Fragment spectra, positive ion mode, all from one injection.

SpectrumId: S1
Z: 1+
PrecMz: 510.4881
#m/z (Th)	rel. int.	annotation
224.239	3
236.238	20	C16H30N+
237.240	3
252.268	5	C17H34N+
264.269	80	C18H34N+
265.272	16
282.279	8	C18H36NO+
462.467	3
474.468	9	C32H60NO+ loss of 2 H2O
475.472	5
492.478	100	C32H62NO2+ loss of H2O
493.481	30
494.482	6
Call: Cer 18:1;O2/14:0, C32H63NO3, [M+H]+; ceramide by its class-specific fragments. Observed at 551 s.

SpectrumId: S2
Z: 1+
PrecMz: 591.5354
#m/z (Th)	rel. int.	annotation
83.085	4	C6H11+
97.064	4	C6H9O+
97.101	5	C7H13+
101.059	3
111.116	3
121.101	4	C9H13+
123.115	6	C9H15+
125.078	3
125.130	5
135.116	8	C10H15+
137.131	3
157.122	3
163.146	3
165.166	6
177.166	6
247.242	17	C18H31+
263.237	13	C18H31O+
264.268	11
265.253	28	C18H33O+
266.261	3
309.281	7	C20H37O2+
310.283	4
311.294	100	C20H39O2+
312.302	14
313.298	4
570.519	10
588.506	35
589.510	9
Call: Ion formula C38H71O4+; adduct and structure open. Likely class: Fatty Acyls. Confidence 0.98. Observed at 567 s.

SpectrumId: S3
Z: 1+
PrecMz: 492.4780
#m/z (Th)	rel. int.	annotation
82.069	5
90.977	8
158.965	6
164.922	3
184.870	3
208.067	3
228.226	3
236.238	38	C16H30N+
237.115	3
252.269	11	C17H34N+
253.138	3
253.274	6
256.805	3
260.947	5
262.268	5
264.268	100	C18H34N+
265.269	17
266.265	3
279.078	3
282.284	10
283.282	4
337.817	3
433.330	3
474.252	4
474.469	11	C32H60NO+ loss of H2O
475.468	4
490.457	7
492.476	47	C32H62NO2+ (precursor)
Call: Ion formula C32H62NO2+; adduct and structure open. Likely class: Sphingolipids. Confidence 0.97. Observed at 550 s.

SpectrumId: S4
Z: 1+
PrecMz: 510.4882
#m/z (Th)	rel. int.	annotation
121.101	2
224.239	3
236.238	24	C16H30N+
237.241	6
247.242	2
252.233	2
252.270	8	C17H34N+
253.276	3
254.251	4
264.269	97	C18H34N+
265.272	20
266.275	2
282.280	19	C18H36NO+
283.280	3
474.466	14	C32H60NO+ loss of 2 H2O
475.475	3
492.478	100	C32H62NO2+ loss of H2O
493.480	37
494.484	6
Call: ceramide; Cer 18:1;O2/14:0; C32H63NO3; [M+H]+. Double-bond positions are not determined. Observed at 550 s.

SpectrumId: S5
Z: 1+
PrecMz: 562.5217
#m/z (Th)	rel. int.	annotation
90.975	5
158.963	9
226.954	14
247.242	4	C18H31+
252.272	10
264.270	100	C18H34N+
265.272	17
282.276	18
283.260	6
283.298	2
299.309	3
310.305	3
311.295	5	C20H39O2+
333.275	4
514.497	3
526.459	4
526.499	10	C36H64NO+ loss of 2 H2O
527.507	5
544.439	3
544.510	74	C36H66NO2+ loss of H2O
545.513	40
546.517	9
559.206	2
559.374	8
559.521	13
559.872	3
560.387	5
560.533	5
Call: Fragments are those of a ceramide. Mass fits Cer 18:1;O2/18:2, C36H67NO3, as [M+H]+. Observed at 560 s.

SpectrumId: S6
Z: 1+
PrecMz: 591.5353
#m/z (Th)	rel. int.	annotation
79.056	4
83.086	4	C6H11+
97.063	3
97.100	6	C7H13+
111.077	2
111.115	5
121.101	8	C9H13+
123.117	7	C9H15+
125.095	3
135.117	5	C10H15+
149.132	3
153.126	3
165.163	2
177.157	4
191.182	3
245.226	10	C18H29+
247.242	13	C18H31+
248.246	5
255.232	2
263.237	11	C18H31O+
265.252	24	C18H33O+
266.255	2
309.280	11	C20H37O2+
311.223	3
311.295	100	C20H39O2+
312.297	25
588.505	18
589.504	6
Call: Ion formula C38H71O4+; adduct and structure open. Likely class: Fatty Acyls. Confidence 0.98. Observed at 568 s.

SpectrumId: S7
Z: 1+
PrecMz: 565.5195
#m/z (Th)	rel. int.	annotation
83.085	13	C6H11+
93.069	10	C7H9+
95.087	12
97.066	12	C6H9O+
97.102	25	C7H13+
99.083	10
109.103	10
111.118	8	C8H15+
121.105	9
133.100	9	C10H13+
135.117	9	C10H15+
137.097	9	C9H13O+
165.166	14
171.137	8	C10H19O2+
173.147	11
179.184	15
185.157	12
193.157	12	C13H21O+
245.227	58	C18H29+
246.230	12
263.198	10
263.237	100	C18H31O+
264.240	22
283.265	7	C18H35O2+
285.244	8	C17H33O3+
309.279	87	C20H37O2+
310.283	12
310.315	16
Call: Ion formula C36H69O4+; adduct and structure open. Likely class: Fatty Acyls. Confidence 0.99. Observed at 570 s.

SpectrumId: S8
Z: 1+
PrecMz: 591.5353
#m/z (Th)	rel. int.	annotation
83.086	3
109.100	3
111.118	4
121.101	7	C9H13+
123.117	3
135.118	5	C10H15+
143.108	3
149.129	3
151.146	6
153.128	3
163.148	3
175.148	3
179.143	3
179.182	3
181.159	3
245.228	10	C18H29+
247.240	16	C18H31+
248.246	5
263.236	24	C18H31O+
264.236	5
265.252	22	C18H33O+
309.280	17	C20H37O2+
310.282	7
311.295	100	C20H39O2+
312.295	22
313.301	6
588.505	18
589.513	9
Call: Ion formula C38H71O4+; adduct and structure open. Confidence 0.94. Observed at 569 s.

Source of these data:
Species: Homo sapiens
Mass spectrometer: impact
Preparation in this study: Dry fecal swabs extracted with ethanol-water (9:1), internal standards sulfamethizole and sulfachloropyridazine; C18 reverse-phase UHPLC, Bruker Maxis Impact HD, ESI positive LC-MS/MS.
This injection: method: C18 reverse phase, ESI positive, Maxis Impact HD; extract: ethanol-water (9:1); clinical group: healthy; time: day 6; material: feces
Project: Malawi Legume Study
